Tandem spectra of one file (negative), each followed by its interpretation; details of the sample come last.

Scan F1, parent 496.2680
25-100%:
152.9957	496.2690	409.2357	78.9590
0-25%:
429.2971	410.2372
Fragments: 409.2357 C19H38O7P-, 152.9957 C3H6O5P-, 78.9590 O3P-. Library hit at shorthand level: LPS 16:0 | C22H44NO9P | [M-H]-. The spectrum gives chain length, not branching or attachment site. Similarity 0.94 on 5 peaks. RT 802 s. Collision energy 30.

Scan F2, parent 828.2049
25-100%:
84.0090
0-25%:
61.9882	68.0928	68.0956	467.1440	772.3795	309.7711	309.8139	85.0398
Unassigned. RT 802 s. Collision energy 30.

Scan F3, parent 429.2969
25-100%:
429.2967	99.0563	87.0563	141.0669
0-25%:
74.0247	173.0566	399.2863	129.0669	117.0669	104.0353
Fragment formulas: 99.0563 C4H7N2O-, 87.0563 C3H7N2O-. Composition C22H41N2O6-; not identified further. Class: Carboxylic acids and derivatives. Confidence 1.00. RT 802 s. Collision energy 30.

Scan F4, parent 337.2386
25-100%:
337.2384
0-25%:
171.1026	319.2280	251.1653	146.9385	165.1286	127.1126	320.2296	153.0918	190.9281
Main product ions: 319.2280 C20H31O3-, 251.1653 C15H23O3-, 171.1026 C9H15O3-, 165.1286 C11H17O-. Composition C20H33O4-; not identified further. Confidence 1.00. RT 804 s. Collision energy 30.

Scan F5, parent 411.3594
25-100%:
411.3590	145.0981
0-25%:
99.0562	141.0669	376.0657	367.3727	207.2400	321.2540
Fragments: 145.0981 C6H13N2O2-, 99.0562 C4H7N2O-. C24H47N2O3-; most likely C24H48N2O3 as [M-H]-. No structure assigned. Class: Carboxylic acids and derivatives. Confidence 0.99. RT 805 s. Collision energy 30.
Chance of each structure for C24H48N2O3 [M-H]-: 0.22 2-amino-6-(octadecanoylamino)hexanoic acid, CCCCCCCCCCCCCCCCCC(=O)NCCCCC(N)C(=O)O; 0.19 Lys-C18:0, CCCCCCCCCCCCCCCCCC(=O)NC(CCCCN)C(=O)O; 0.59 none of these

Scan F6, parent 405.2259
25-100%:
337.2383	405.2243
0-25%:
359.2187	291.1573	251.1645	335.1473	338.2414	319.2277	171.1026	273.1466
Composition C21H34NaO6-; not identified further. This ion alone may not settle the call. Confidence 0.94. RT 806 s. Collision energy 30.

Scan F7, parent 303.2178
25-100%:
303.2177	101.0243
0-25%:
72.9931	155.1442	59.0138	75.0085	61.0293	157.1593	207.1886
C16H31O5-; most likely C16H32O5 as [M-H]-. No structure assigned. Confidence 1.00. RT 809 s. Collision energy 30.
Chance of each structure for C16H32O5 [M-H]-: 0.19 2-[2-(2-decoxyethoxy)ethoxy]acetic acid, CCCCCCCCCCOCCOCCOCC(=O)O (in silico); 0.03 2-(1-decoxy-3-methoxypropan-2-yl)oxyacetic acid, CCCCCCCCCCOCC(COC)OCC(=O)O; 0.03 CCCCCC(CCC)COCCOCCOCC(=O)O (in silico); 0.75 none of these

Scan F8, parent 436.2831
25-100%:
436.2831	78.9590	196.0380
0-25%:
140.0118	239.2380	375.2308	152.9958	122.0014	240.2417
Composition C21H43NO6P-; not identified further. Confidence 1.00. RT 809 s. Collision energy 30.

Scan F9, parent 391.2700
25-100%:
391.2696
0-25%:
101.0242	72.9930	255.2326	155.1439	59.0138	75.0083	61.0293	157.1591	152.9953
Peaks explained: 255.2326 C16H31O2-, 155.1439 C10H19O-, 101.0242 C4H5O3-, 75.0083 C2H3O3-, 72.9930 C2HO3-, 59.0138 C2H3O2-. Composition C20H39O7-; not identified further. Confidence 0.99. RT 811 s. Collision energy 30.

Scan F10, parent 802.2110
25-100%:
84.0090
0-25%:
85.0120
Not annotated. RT 811 s. Collision energy 30.

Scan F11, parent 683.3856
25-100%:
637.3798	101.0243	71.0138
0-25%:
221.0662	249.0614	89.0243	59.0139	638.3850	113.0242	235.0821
Assigned ions: 637.3798 C31H57O13-, 249.0614 C9H13O8-, 221.0662 C8H13O7-, 101.0243 C4H5O3-, 89.0243 C3H5O3-, 71.0138 C3H3O2-. Composition C32H59O15-; not identified further. Confidence 0.93. RT 813 s. Collision energy 30.

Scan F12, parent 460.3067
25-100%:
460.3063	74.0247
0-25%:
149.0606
Main product ions: 149.0606 C9H9O2-, 74.0247 C2H4NO2-. Composition C27H42NO5-; not identified further. Confidence 0.92. RT 813 s. Collision energy 30.

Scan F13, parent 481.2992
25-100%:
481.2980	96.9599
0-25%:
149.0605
Fragment formulas: 149.0605 C9H9O2-, 96.9599 HO4S-. Composition C27H45O5S-; not identified further. Class: Steroids and steroid derivatives. Confidence 1.00. RT 814 s. Collision energy 30.

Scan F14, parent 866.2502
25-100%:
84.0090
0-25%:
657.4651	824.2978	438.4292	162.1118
Not annotated. RT 814 s. Collision energy 30.

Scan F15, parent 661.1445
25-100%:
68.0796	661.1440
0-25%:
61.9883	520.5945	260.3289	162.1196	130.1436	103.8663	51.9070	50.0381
Unassigned. RT 815 s. Collision energy 30.

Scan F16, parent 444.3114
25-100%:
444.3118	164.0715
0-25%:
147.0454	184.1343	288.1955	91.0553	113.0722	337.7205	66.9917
Main product ions: 184.1343 C10H18NO2-, 164.0715 C9H10NO2-, 147.0454 C9H7O2-, 91.0553 C7H7-. C27H42NO4-; most likely C27H43NO4 as [M-H]-. No structure assigned. Class: Carboxylic acids and derivatives. Confidence 0.95. RT 816 s. Collision energy 30.

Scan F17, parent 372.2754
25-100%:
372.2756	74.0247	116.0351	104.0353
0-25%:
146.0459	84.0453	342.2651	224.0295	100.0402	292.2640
Peaks explained: 146.0459 C5H8NO4-, 116.0351 C4H6NO3-, 104.0353 C3H6NO3-, 74.0247 C2H4NO2-. C20H38NO5-; most likely C20H39NO5 as [M-H]-. No structure assigned. Class: Carboxylic acids and derivatives. Confidence 0.97. RT 816 s. Collision energy 30.
Chance of each structure for C20H39NO5 [M-H]-: 0.12 CCCCCCCCCCCCCCC(O)CC(=O)NC(CO)C(=O)O (in silico); 0.88 none of these

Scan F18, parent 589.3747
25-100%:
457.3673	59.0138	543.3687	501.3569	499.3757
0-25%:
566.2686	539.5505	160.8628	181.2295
Main product ions: 543.3687 C33H51O6-, 501.3569 C31H49O5-, 457.3673 C30H49O3-, 59.0138 C2H3O2-. Composition C34H53O8-; not identified further. Confidence 0.96. RT 817 s. Collision energy 30.

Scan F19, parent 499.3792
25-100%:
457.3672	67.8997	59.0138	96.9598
Fragment formulas: 457.3672 C30H49O3-, 59.0138 C2H3O2-. Composition C32H51O4-; not identified further. Confidence 0.91. RT 817 s. Collision energy 30.
Chance of each structure for C32H52O4 [M-H]-: 0.37 C=C1C(OO)CC2(C)CCC3(C)C(CCC4C5(C)CCC(OC(C)=O)C(C)(C)C5CCC43C)C2C1C; 0.09 CCCC1CCC2(C(=O)O)CCC3(C)C(CCC4C5(C)CCC(OC(C)=O)C(C)(C)C5CCC43C)C12; 0.07 CC(=O)OC1CCC2(C)C(CCC3(C)C2CCC2C4CC(C)(C)CCC4(C(=O)O)CCC23C)C1(C)C; 0.07 CC(=O)OC1CCC2(C)C(CCC3(C)C2CCC2C4C(C)C(C)CCC4(C(=O)O)CCC23C)C1(C)C; 0.40 none of these

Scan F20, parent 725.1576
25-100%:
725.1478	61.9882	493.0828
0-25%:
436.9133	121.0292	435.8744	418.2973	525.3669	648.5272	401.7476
Unknown. RT 818 s. Collision energy 30.

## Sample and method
MS platform: Thermo Scientific Q Exactive Plus
